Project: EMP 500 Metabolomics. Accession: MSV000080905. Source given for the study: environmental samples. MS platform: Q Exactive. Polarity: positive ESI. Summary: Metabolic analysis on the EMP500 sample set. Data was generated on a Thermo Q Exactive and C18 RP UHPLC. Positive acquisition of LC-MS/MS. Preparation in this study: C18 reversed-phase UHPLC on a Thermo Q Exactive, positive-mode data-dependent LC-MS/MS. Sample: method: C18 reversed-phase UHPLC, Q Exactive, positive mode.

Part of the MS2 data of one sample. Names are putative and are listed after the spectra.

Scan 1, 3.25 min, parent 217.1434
55.0547 7 C4H7+
67.0545 8 C5H7+
69.0701 29 C5H9+
79.0544 9 C6H7+
81.0700 26 C6H9+
83.0493 7 C5H7O+
93.0699 22 C7H9+
95.0855 14 C7H11+
97.0648 12 C6H9O+
97.1012 18 C7H13+
107.0855 9 C8H11+
111.1167 13 C8H15+
121.1011 81 C9H13+ (C2H8O4 lost)
131.0854 10 C10H11+ (CH10O4 lost)
139.1117 100 C9H15O+ (C2H6O3 lost)
140.1150 3
149.0960 21 C10H13O+ (CH8O3 lost)
167.1065 5 C10H15O2+ (CH6O2 lost)
171.1378 6 C10H19O2+ (CH2O2 lost)
185.1171 3 C10H17O3+ (CH4O lost)
203.1277 3 C10H19O4+ (CH2 lost)
217.1430 34 precursor
Scan 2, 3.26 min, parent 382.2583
60.0812 24 C3H10N+
67.0547 19 C5H7+
71.0494 38 C4H7O+
73.0287 18 C3H5O2+
79.0542 23 C6H7+
81.0700 39 C6H9+
83.0493 17 C5H7O+
84.0810 18 C5H10N+
85.0285 63 C4H5O2+
85.0649 18 C5H9O+
91.0542 21 C7H7+
93.0697 38 C7H9+
95.0493 26 C6H7O+
95.0855 37 C7H11+
97.0648 17 C6H9O+
99.0440 39 C5H7O2+
99.0805 19 C6H11O+
105.0698 31 C8H9+
107.0856 34 C8H11+
109.0648 28 C7H9O+
109.1013 26 C8H13+
111.0805 22 C7H11O+
119.0856 25 C9H11+
121.0647 21 C8H9O+
121.1012 16 C9H13+
123.0805 29 C8H11O+
125.0957 28 C8H13O+
127.1111 21 C8H15O+
133.1009 28 C10H13+
135.0804 19 C9H11O+
135.1165 18 C10H15+
137.0960 19 C9H13O+
147.1165 18 C11H15+
161.1324 21 C12H17+
165.0908 19 C10H13O2+
232.1178 100 C10H18NO5+
Scan 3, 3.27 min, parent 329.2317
55.0547 17 C4H7+
67.0545 37 C5H7+
69.0701 28 C5H9+
71.0858 48 C5H11+
73.0286 21 C3H5O2+
79.0543 18 C6H7+
81.0700 38 C6H9+
83.0492 21 C5H7O+
83.0856 20 C6H11+
89.0597 39
93.0698 34 C7H9+
95.0491 18 C6H7O+
95.0855 35 C7H11+
97.0647 17 C6H9O+
97.1012 29 C7H13+
99.0804 41 C6H11O+
107.0855 18 C8H11+
109.1011 53 C8H13+
111.0804 15 C7H11O+
119.0855 22 C9H11+
121.1012 26 C9H13+
125.0960 21 C8H13O+
133.0860 20
133.1010 15 C10H13+
139.1117 62 C9H15O+
151.1117 29 C10H15O+
155.1064 25 C9H15O2+
157.1223 76 C9H17O2+
163.1118 18 C11H15O+
173.1174 38 C9H17O3+
177.1276 17 C12H17O+
193.1223 17
211.1328 21 C12H19O3+
275.2000 31 C18H27O2+ (3 H2O lost)
293.2103 100 C18H29O3+ (2 H2O lost)
311.2206 16 C18H31O4+ (H2O lost)
Scan 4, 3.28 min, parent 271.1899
55.0547 6 C4H7+
57.0704 5 C4H9+
59.0496 100 C3H7O+
67.0545 5 C5H7+
69.0702 12 C5H9+
81.0700 13 C6H9+
83.0856 9 C6H11+
84.9597 4
85.0649 5 C5H9O+
91.0542 8 C7H7+
93.0699 28 C7H9+
95.0491 3
95.0855 9 C7H11+
97.1011 10 C7H13+
105.0699 4 C8H9+
107.0856 5 C8H11+
109.1011 7 C8H13+
111.0805 7 C7H11O+
111.1167 5 C8H15+
119.0858 6 C9H11+
121.0647 3
121.1012 6 C9H13+
123.1168 4
133.1010 8 C10H13+
135.1171 5 C10H15+
147.1169 5 C11H15+
161.1325 4 C12H17+
217.1952 9
235.2056 7
Scan 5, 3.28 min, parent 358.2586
67.0545 20 C5H7+
79.0544 17 C6H7+
81.0700 38 C6H9+
93.0698 28 C7H9+
95.0855 54 C7H11+
97.1012 26 C7H13+
105.0698 24 C8H9+
107.0855 34 C8H11+
109.0647 17 C7H9O+
109.1013 30 C8H13+
111.0803 18 C7H11O+
119.0855 27 C9H11+
121.1011 40 C9H13+
123.0804 24 C8H11O+
125.0960 37 C8H13O+
131.0855 20 C10H11+
133.1010 21 C10H13+
135.0803 25 C9H11O+
135.1168 16 C10H15+
137.0963 16 C9H13O+
145.1013 27 C11H13+
147.1165 16 C11H15+
149.0961 21 C10H13O+
153.0910 26 C9H13O2+
161.0959 18 C11H13O+
163.1116 20 C11H15O+
203.1275 22 C10H19O4+
245.1893 16 C17H25O+
255.1736 27 C18H23O+
263.2009 14 C17H27O2+ (C2H9NO3 lost)
273.1843 100 C18H25O2+ (CH11NO3 lost)
287.1992 18 C19H27O2+ (H9NO3 lost)
291.1949 66 C18H27O3+ (CH9NO2 lost)
305.2101 52 C19H29O3+ (2 H2O + NH3 lost)
323.2211 81 C19H31O4+ (H2O + NH3 lost)
358.2555 23 precursor
Scan 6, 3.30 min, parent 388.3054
60.0812 12 C3H10N+
70.0654 3
81.0700 4
85.0285 100 C4H5O2+
89.0597 19
95.0854 4 C7H11+
109.1012 4 C8H13+
121.1011 4
133.0859 11
135.1167 3
177.1124 4
191.1796 4 C14H23+
209.1899 5 C14H25O+
311.2210 8 C18H31O4+ (C3H11NO lost)
388.3058 55 precursor
Scan 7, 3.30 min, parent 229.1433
55.0546 16 C4H7+
57.0341 7 C3H5O+
67.0545 21 C5H7+
69.0341 8 C4H5O+
69.0702 15 C5H9+
79.0543 12 C6H7+
81.0336 61 C5H5O+
81.0700 32 C6H9+
83.0492 15 C5H7O+
83.0856 55 C6H11+
85.0284 9 C4H5O2+
91.0543 16 C7H7+
93.0699 15 C7H9+
95.0490 28 C6H7O+
95.0855 42 C7H11+
97.1012 13 C7H13+
105.0699 15 C8H9+
107.0490 21 C7H7O+
107.0855 10 C8H11+
109.1012 38 C8H13+
110.1051 7
111.0805 25 C7H11O+
119.0855 22 C9H11+
121.1011 10 C9H13+
129.0702 8 C10H9+
131.0857 10 C10H11+ (C2H10O4 lost)
133.1011 21 C10H13+ (C2H8O4 lost)
147.1167 22 C11H15+ (CH6O4 lost)
149.0966 8 C10H13O+ (C2H8O3 lost)
157.1013 20 C12H13+ (H8O4 lost)
175.1117 30 C12H15O+ (3 H2O lost)
175.1482 16
186.0624 8
193.1223 100 C12H17O2+ (2 H2O lost)
211.1329 93 C12H19O3+ (H2O lost)
212.0649 13
Scan 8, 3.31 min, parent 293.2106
55.0547 17 C4H7+
67.0546 20 C5H7+
71.0858 29 C5H11+
79.0543 16 C6H7+
81.0700 26 C6H9+
83.0856 13 C6H11+
91.0541 15 C7H7+
93.0699 29 C7H9+
95.0491 49 C6H7O+
95.0855 33 C7H11+
99.0439 12 C5H7O2+
99.0804 23 C6H11O+
105.0698 20 C8H9+
107.0855 45 C8H11+
109.1010 20 C8H13+
119.0855 21 C9H11+
121.1011 12 C9H13+
123.0803 18 C8H11O+
125.0960 18 C8H13O+
127.1117 20 C8H15O+
131.0855 14 C10H11+
133.1010 22 C10H13+
135.0803 13 C9H11O+
135.1168 12 C10H15+
137.0958 15 C9H13O+
145.1013 15 C11H13+
147.1167 20 C11H15+
149.0960 18 C10H13O+
151.1118 92 C10H15O+
155.1062 12 C9H15O2+
159.1168 19 C12H15+
163.1119 16 C11H15O+
165.1278 13 C11H17O+
177.1274 22 C12H17O+
275.2003 52 C18H27O2+ (H2O lost)
293.2107 100 precursor
Scan 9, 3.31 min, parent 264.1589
55.0547 4 C4H7+
81.0700 3 C6H9+
82.0652 5 C5H8N+
83.0493 3 C5H7O+
87.0441 3 C4H7O2+
93.0699 8 C7H9+
94.0650 2
95.0854 5 C7H11+
97.0648 5 C6H9O+
99.0440 10 C5H7O2+
101.0597 8 C5H9O2+
105.0698 3 C8H9+
108.0807 11 C7H10N+
109.1012 2
119.0855 5 C9H11+
120.0808 2
122.0965 3 C8H12N+
123.0804 13 C8H11O+
125.0597 12 C7H9O2+
132.0808 2
134.0963 61 C9H12N+
135.0999 2
136.1122 4 C9H14N+
137.0960 10 C9H13O+
145.0886 3
146.0963 15 C10H12N+
147.0802 5 C10H11O+
155.1066 3 C9H15O2+
165.0910 41 C10H13O2+ (C5H9NO lost)
183.1015 67 C10H15O3+ (C5H7N lost)
184.1044 2
186.1275 5 C13H16N+ (C2H6O3 lost)
210.1278 3 C15H16N+ (3 H2O lost)
228.1381 8 C15H18NO+ (2 H2O lost)
246.1487 20 C15H20NO2+ (H2O lost)
264.1590 100 precursor
Scan 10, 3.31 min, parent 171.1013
55.0183 5 C3H3O+
55.0547 47 C4H7+
67.0546 3
69.0702 27 C5H9+
83.0856 100 C6H11+ (C3H4O3 lost)
84.0889 3
88.9526 3
89.0710 4
93.0699 8 C7H9+ (C2H6O3 lost)
97.0647 4
111.0804 19 C7H11O+ (C2H4O2 lost)
121.0647 3
139.0752 3
Scan 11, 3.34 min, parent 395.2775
69.0337 17 C4H5O+
71.0494 26 C4H7O+
81.0700 25 C6H9+
85.0648 31 C5H9O+
93.0699 31 C7H9+
95.0855 31 C7H11+
99.0440 28 C5H7O2+
99.0804 29 C6H11O+
107.0855 44 C8H11+
109.0649 23 C7H9O+
109.1013 34 C8H13+
119.0856 19 C9H11+
121.1012 23 C9H13+
123.0804 29 C8H11O+
125.0961 100 C8H13O+
127.0753 24 C7H11O2+
127.1117 56 C8H15O+
133.1013 29 C10H13+
141.0909 18 C8H13O2+
145.1013 17 C11H13+
147.1167 21 C11H15+
149.0960 25 C10H13O+
151.1117 24 C10H15O+
155.1066 37 C9H15O2+
163.1115 21 C11H15O+
165.1274 37 C11H17O+
169.1222 23 C10H17O2+
173.1322 17 C13H17+
189.1273 34 C13H17O+
193.1587 24 C13H21O+
207.1380 23 C13H19O2+
209.1523 19 C13H21O2+
221.1535 28 C14H21O2+
359.2584 28 C23H35O3+ (2 H2O lost)
363.2642 24
377.2700 26 C23H37O4+ (H2O lost)
Scan 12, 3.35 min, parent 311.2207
55.0183 24 C3H3O+
71.0494 23 C4H7O+
71.0858 28 C5H11+
73.0286 68 C3H5O2+
81.0700 31 C6H9+
83.0856 28 C6H11+
89.0597 82
93.0699 34 C7H9+
95.0855 37 C7H11+
99.0804 38 C6H11O+
105.0698 26 C8H9+
107.0855 50 C8H11+
109.1012 26 C8H13+
111.0804 100 C7H11O+
119.0855 28 C9H11+
121.1011 28 C9H13+
123.0804 36 C8H11O+
125.0961 37 C8H13O+
127.1117 35 C8H15O+
133.0859 36
133.1012 35 C10H13+
135.1167 22 C10H15+
137.0961 22 C9H13O+
141.0909 22 C8H13O2+
149.0961 24 C10H13O+
155.1066 29 C9H15O2+
163.1117 21 C11H15O+
165.1274 24 C11H17O+
166.9563 22
175.1481 31 C13H19+
177.1275 27 C12H17O+
189.1276 21
193.1586 43 C13H21O+
211.1691 34 C13H23O2+
275.1996 55 C18H27O2+ (2 H2O lost)
293.2100 66 C18H29O3+ (H2O lost)
Scan 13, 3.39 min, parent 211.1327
55.0547 5 C4H7+
81.0336 3
81.0700 4
83.0492 5 C5H7O+
83.0855 4 C6H11+
87.0441 8 C4H7O2+
93.0698 4
95.0491 6 C6H7O+
95.0856 3
99.0440 6 C5H7O2+
105.0335 57 C7H5O+
105.0699 3
107.0855 3
111.0441 14 C6H7O2+
133.1011 6 C10H13+ (C2H6O3 lost)
149.0597 100 C9H9O2+ (C3H10O lost)
150.0630 5
153.0910 4
193.1222 7 C12H17O2+ (H2O lost)
211.1327 11 precursor
Scan 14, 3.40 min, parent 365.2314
57.0339 7 C3H5O+
69.0701 6 C5H9+
71.0495 8 C4H7O+
81.0700 11 C6H9+
93.0699 10 C7H9+
95.0492 6 C6H7O+
95.0855 11 C7H11+
99.0440 13 C5H7O2+
99.0806 8 C6H11O+
105.0698 6 C8H9+
107.0854 12 C8H11+
109.0649 6 C7H9O+
109.1011 8 C8H13+
111.0804 6 C7H11O+
119.0853 8 C9H11+
121.0649 6 C8H9O+
121.1011 7 C9H13+
123.0806 9 C8H11O+
125.0960 11 C8H13O+
127.1119 5 C8H15O+
131.0854 6 C10H11+
133.1011 7 C10H13+
135.0805 7 C9H11O+
141.0909 8 C8H13O2+
145.1012 6 C11H13+
147.1167 7 C11H15+
151.1118 7 C10H15O+
155.1067 6 C9H15O2+
159.0807 5 C11H11O+
163.1121 5 C11H15O+
165.0911 5 C10H13O2+
177.0909 11 C11H13O2+
193.1586 7 C13H21O+
195.1018 6 C11H15O3+
347.2741 11
365.2311 100 precursor
Scan 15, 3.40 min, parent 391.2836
81.0700 10 C6H9+
84.0808 19
93.0699 9 C7H9+
95.0854 11 C7H11+
99.0440 5 C5H7O2+
105.0698 12 C8H9+
107.0854 17 C8H11+
109.1011 11 C8H13+
119.0854 14 C9H11+
121.1011 12 C9H13+
131.0855 7 C10H11+
133.1011 15 C10H13+
135.1167 8 C10H15+
145.1011 15 C11H13+
147.1168 22 C11H15+
149.0234 16 C8H5O3+
159.1168 18 C12H15+
161.1324 25 C12H17+
171.1167 5 C13H15+
175.1480 7 C13H19+
185.1323 5 C14H17+
199.1480 8 C15H19+
207.1378 13 C13H19O2+
210.1853 5
211.1481 6 C16H19+
213.1637 21 C16H21+
223.1687 8 C14H23O2+
231.1742 18 C16H23O+
245.1536 7 C16H21O2+
247.1688 10 C16H23O2+
261.1845 8 C17H25O2+
319.2416 6 C24H31+ (H8O4 lost)
337.2521 10 C24H33O+ (3 H2O lost)
355.2632 100 C24H35O2+ (2 H2O lost)
356.2665 12
373.2740 29 C24H37O3+ (H2O lost)
Scan 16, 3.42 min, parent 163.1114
55.0183 8 C3H3O+
57.0339 7 C3H5O+
67.0545 8 C5H7+ (C6H8O lost)
69.0338 10 C4H5O+ (C7H10 lost)
69.0701 4
79.0544 20 C6H7+ (C5H8O lost)
81.0335 4 C5H5O+ (C6H10 lost)
81.0700 9 C6H9+ (C5H6O lost)
83.0493 4
85.0285 5
87.0443 3
91.0542 9 C7H7+ (C4H8O lost)
93.0699 30 C7H9+ (C4H6O lost)
95.0491 8 C6H7O+ (C5H8 lost)
95.0855 11 C7H11+ (C4H4O lost)
99.0440 5
105.0335 100 C7H5O+ (C4H10 lost)
105.0698 12 C8H9+ (C3H6O lost)
106.0371 4
107.0490 11 C7H7O+ (C4H8 lost)
107.0855 27 C8H11+ (C3H4O lost)
117.0548 7
117.0698 19 C9H9+ (C2H6O lost)
119.0855 11 C9H11+ (C2H4O lost)
121.0648 10 C8H9O+ (C3H6 lost)
121.1011 9 C9H13+ (C2H2O lost)
130.0777 4
133.1012 4
135.0802 5 C9H11O+ (C2H4 lost)
135.1167 23 C10H15+ (CO lost)
145.1012 40 C11H13+ (H2O lost)
163.1117 65 precursor
Scan 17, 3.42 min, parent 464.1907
89.0597 19 C4H9O2+
105.0334 12 C7H5O+
149.0234 47 C8H5O3+
149.0597 100 C9H9O2+
150.0631 3
193.0858 20 C11H13O3+
Scan 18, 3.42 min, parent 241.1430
67.0545 4
79.0544 6 C6H7+
81.0700 7 C6H9+
83.0856 5 C6H11+
93.0698 11 C7H9+
95.0854 17 C7H11+
107.0490 4 C7H7O+
107.0854 12 C8H11+
119.0855 6 C9H11+
121.1011 9 C9H13+
135.1167 41 C10H15+
145.1011 20 C11H13+ (C2H8O4 lost)
163.1117 68 C11H15O+ (C2H6O3 lost)
164.1151 4
181.1222 13 C11H17O2+ (C2H4O2 lost)
209.1168 5 C12H17O3+ (CH4O lost)
227.1278 100 C12H19O4+ (CH2 lost)
228.1310 6

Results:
1 (217.1434): Putatively 10-Methoxy-10-oxodecanoic acid (C11H20O4, [M+H]+): COC(=O)CCCCCCCCC(=O)O Lipid shorthand: FA 10:1;O2 methyl ester.
2 (382.2583): Lipid: CAR 14:3;O (C21H35NO5, [M+H]+).
3 (329.2317): C18H33O5+; most likely C18H32O5 as [M+H]+. No structure assigned.
4 (271.1899): C15H27O4+; most likely C15H26O4 as [M+H]+. No structure assigned.
5 (358.2586): C19H36NO5+; most likely C19H32O5 as [M+NH4]+. No structure assigned. Likely class: Fatty Acyls.
6 (388.3054): Fragments are those of a acylcarnitine. Mass fits CAR 14:0;O, C21H41NO5, as [M+H]+.
7 (229.1433): C12H21O4+; most likely C12H20O4 as [M+H]+. No structure assigned.
Chance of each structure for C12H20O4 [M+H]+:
  9,12-Dioxo-dodecanoic acid, O=CCCC(=O)CCCCCCCC(=O)O 0.18
  7-(3-hydroxy-6-oxabicyclo[3.1.0]hexan-2-yl)heptanoic acid, O=C(O)CCCCCCC1C(O)CC2OC21 0.04
  none of these 0.78
8 (293.2106): Composition C18H29O3+; not identified further.
9 (264.1589): Composition C15H22NO3+; not identified further.
10 (171.1013): Composition C9H15O3+; not identified further.
11 (395.2775): Composition C23H39O5+; not identified further.
12 (311.2207): Composition C18H31O4+; not identified further.
13 (211.1327): Composition C12H19O3+; not identified further.
14 (365.2314): Tentative composition C21H33O5+.
15 (391.2836): The ion is best explained as C24H39O4+.
16 (163.1114): Composition C11H15O+; not identified further. Possibly an in-source product of 12.
17 (464.1907): C23H30NO9+; most likely C23H26O9 as [M+NH4]+. No structure assigned.
Chance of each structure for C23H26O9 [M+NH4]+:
  O=C(OCCOCCOC(=O)c1ccccc1C(=O)OCCOCCO)c1ccccc1 (in silico) 0.23
  none of these 0.77
18 (241.1430): C13H21O4+; most likely C13H20O4 as [M+H]+. No structure assigned.
